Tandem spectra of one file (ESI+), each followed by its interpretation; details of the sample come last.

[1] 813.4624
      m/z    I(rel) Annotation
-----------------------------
 141.0197        18
 147.0423        27
 151.0766        11
 177.0544       100 C10H9O3+
 178.0626        21 C10H10O3+•
 185.1295        11
 187.1511        10
 213.0540        12 C13H9O3+
 245.1951        10
 263.1362        12
 291.1469        11
 367.1180        20 C21H19O6+
 421.3468        34 C30H45O+
 422.3675        17
 439.3576        55 C30H47O2+
 440.3591        21
 457.3687        21 C30H49O3+
 458.3792        13
ID: Ion formula C42H69O15+; adduct and structure open. It comes off at 304 s.
Possible structures for C42H68O15 [M+H]+ (probability): Kudzusaponin SA1, CC1(C)CC2C3=CCC4C5(C)CCC(OC6OC(C(=O)O)C(O)C(O)C6OC6OC(CO)C(O)C(O)C6O)C(C)(CO)C5CCC4(C)C3(C)CCC2(C)C(O)C1O, p=7% | CC1(CO)CCC2(CO)C(O)CC3(C)C(=CCC4C5(C)CCC(OC6OC(C(=O)O)C(O)C(OC7OC(CO)C(O)C(O)C7O)C6O)C(C)(C)C5CCC43C)C2C1, p=4% | something else, p=89%

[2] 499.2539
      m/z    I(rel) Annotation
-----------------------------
 107.0497         5  C7H7O+
 111.0412         7
 123.0438       100 C7H7O2+
 124.0474         8
 147.0451        37
 149.0570        10
 161.0589         8 C10H9O2+
 163.0743        16 C10H11O2+
 177.0897         6 C11H13O2+
 189.0549         9 C11H9O3+
 245.0475         6
 277.2195        14
 278.2187         6
 305.2125        70 C19H29O3+
 306.2145        21
 338.2672         5
 370.2119         8
 381.2113         8 C17H33O9+
ID: Likely formula C25H38O10 ([M+H]+, ion C25H39O10+). It comes off at 323 s.

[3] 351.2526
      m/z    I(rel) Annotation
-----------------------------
 105.0710         5
 117.0685         6
 121.0962         6
 123.0447       100 C7H7O2+
 124.0492        10
 136.0804         6
 137.0628         5
 142.0556         6
 149.0592        11 C9H9O2+
 157.0457         6
 159.1180         6
 164.0726         5
 166.0239         7
 167.0715         5
 210.1224         6
 223.0732         5
 251.8654         5
ID: Ion formula C21H35O4+; adduct and structure open. It comes off at 351 s.

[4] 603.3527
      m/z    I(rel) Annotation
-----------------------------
  95.0837         6
 135.1159        10 C10H15+
 141.0185        11 C6H5O4+
 151.0753       100 C9H11O2+
 152.0781        13
 175.0743        17 C11H11O2+
 177.0899         7 C11H13O2+
 191.1070        40 C12H15O2+
 191.1829         5
 192.1055         6
 205.1222        35 C13H17O2+
 217.0871         8
 219.1406        13
 291.0860        11 C15H15O6+
 313.1904         8
 327.1067         8 C15H19O8+
 424.2592         6
 427.3241         6
ID: Ion formula C34H51O9+; adduct and structure open. It comes off at 361 s.

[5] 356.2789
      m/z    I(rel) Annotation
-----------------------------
  81.0712         8
  85.0003         9
  85.0283       100 C4H5O2+
  91.0523         8
  93.0728         7
  95.0819        11
 107.0491         8  C7H7O+
 107.0850        10  C8H11+
 110.0747         7
 117.0702         8   C9H9+
 119.0853        11  C9H11+
 121.1047         8
 122.1021         8
 126.0230         8
 144.1028        19
 175.1566         6
 249.0296         6
 337.1441         7
ID: Ion formula C20H38NO4+; adduct and structure open. It comes off at 378 s.

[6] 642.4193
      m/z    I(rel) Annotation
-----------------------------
 141.0201         3
 151.0757       100 C9H11O2+
 152.0763         8
 165.0921        10
 175.0780        13
 175.1085         3
 176.0785         4
 177.1245         3
 191.1054         5 C12H15O2+
 217.0849         9 C13H13O3+
 247.0975         6 C14H15O4+
 291.0886        20 C18H13NO3+•
 293.2900         4
 413.3369        11
 431.3497         7 C28H47O3+
 432.3580         4
 471.3278         4
 496.3470         7 C24H50NO9+
ID: Likely formula C34H56O10 ([M+NH4]+, ion C34H60NO10+). Class: Prenol lipids. It comes off at 390 s.

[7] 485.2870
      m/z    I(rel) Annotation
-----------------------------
  95.0864         7
  98.9819        13
 110.0718         5
 123.0067         5
 125.1344         5
 133.0900         7
 155.0096        21 C3H8O5P+
 155.0909         5
 158.0902         5
 165.0703         6
 188.0721         5
 221.2317         4
 235.1604         5
 266.1203         5
 307.2037         4
 313.2746       100 C19H37O3+
 314.2726        37
 315.2804         6
ID: Level 3: C22H45O9P | [M+H]+ | LPG 16:0 or isomer. Branching and the place of the chain on the backbone are not determined. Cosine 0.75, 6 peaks. It comes off at 394 s.

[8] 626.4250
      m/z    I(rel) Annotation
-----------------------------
 123.0777         2
 141.0197         4
 151.0413         3
 151.0757       100 C9H11O2+
 152.0778         8
 165.0923         3
 175.0744        11 C11H11O2+
 177.0918         3
 191.1052        33 C12H15O2+
 192.1127         3
 205.1216         7 C13H17O2+
 217.0865         8 C13H13O3+
 291.0830         3
 415.3547         6 C28H47O2+
 455.3459         3
 480.3652         5
 623.0322        14
 624.0413         3
ID: Likely formula C34H56O9 ([M+NH4]+, ion C34H60NO9+). Class: Prenol lipids. It comes off at 440 s.

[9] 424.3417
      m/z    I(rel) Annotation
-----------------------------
  85.0280       100 C4H5O2+
  86.0315        14
  93.0666         7
  95.0839        19
 109.0999         6
 111.0676         6
 120.0896        12
 124.0427         9
 129.0775        11
 138.0545         6 C7H8NO2+
 144.1003        20
 145.1143        10
 147.1181         8
 161.1287        19
 165.0876         6
 165.1438         7
 223.2219         6
 424.3393        21 C25H46NO4+ precursor
ID: Ion formula C25H46NO4+; adduct and structure open. It comes off at 480 s.

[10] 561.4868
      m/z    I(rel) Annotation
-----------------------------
  95.0857        83  C7H11+
  97.0995        29
 109.1012        38  C8H13+
 111.1161        43  C8H15+
 119.0856        33  C9H11+
 123.1164        34  C9H15+
 133.1018        49 C10H13+
 135.1153        56
 147.1167        47 C11H15+
 151.1107        30 C10H15O+
 161.1331        55 C12H17+
 163.1472        38 C12H19+
 165.1267        29 C11H17O+
 175.1470        36 C13H19+
 179.1417        39 C12H19O+
 245.2259       100 C18H29+
 263.2346        75
 561.4854        42 C36H65O4+ precursor
ID: Ion formula C36H65O4+; adduct and structure open. It comes off at 496 s.

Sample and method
Sample origin: Mus musculus
Instrument: maXis
Preparation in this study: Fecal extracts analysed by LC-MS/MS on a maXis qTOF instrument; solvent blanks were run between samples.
Material: feces
Time: 24 hours
Method: maXis qTOF, LC-MS/MS
Treatment: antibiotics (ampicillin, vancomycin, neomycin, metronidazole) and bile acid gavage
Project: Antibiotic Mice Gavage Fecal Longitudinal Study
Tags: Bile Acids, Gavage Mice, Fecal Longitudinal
